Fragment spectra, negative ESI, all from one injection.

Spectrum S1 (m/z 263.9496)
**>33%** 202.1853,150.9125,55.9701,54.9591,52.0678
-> No confident match or formula. Elutes at 1555 s. Collision energy 30.

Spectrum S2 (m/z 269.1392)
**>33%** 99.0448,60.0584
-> Ion formula C14H21O5-; adduct and structure open. Another ion of the same compound would help confirm this. Elutes at 1776 s. Collision energy 30.

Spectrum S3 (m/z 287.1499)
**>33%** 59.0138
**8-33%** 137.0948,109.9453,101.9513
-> Ion formula C14H23O6-; adduct and structure open. Elutes at 1759 s. Collision energy 30.

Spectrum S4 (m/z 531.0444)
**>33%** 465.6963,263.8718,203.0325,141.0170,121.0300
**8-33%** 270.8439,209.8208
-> No confident match or formula. Elutes at 1472 s. Collision energy 30.

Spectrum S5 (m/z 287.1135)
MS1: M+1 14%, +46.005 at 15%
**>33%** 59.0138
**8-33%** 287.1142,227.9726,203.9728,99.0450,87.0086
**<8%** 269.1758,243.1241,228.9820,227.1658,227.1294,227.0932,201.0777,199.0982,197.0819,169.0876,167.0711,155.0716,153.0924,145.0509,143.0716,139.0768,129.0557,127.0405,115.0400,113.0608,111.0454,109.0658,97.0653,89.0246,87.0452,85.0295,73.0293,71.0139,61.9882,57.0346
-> Ion formula probably C13H19O7-. Elutes at 1601 s. Collision energy 30.

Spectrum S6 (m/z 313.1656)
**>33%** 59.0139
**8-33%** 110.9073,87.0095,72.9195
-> Ion formula C16H25O6-; adduct and structure open. Elutes at 1705 s. Collision energy 30.

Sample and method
Acquired on: Thermo Orbitrap ID-X Tribrid
Method: negative mode lipidomics, C18
Run type: pooled QC
Run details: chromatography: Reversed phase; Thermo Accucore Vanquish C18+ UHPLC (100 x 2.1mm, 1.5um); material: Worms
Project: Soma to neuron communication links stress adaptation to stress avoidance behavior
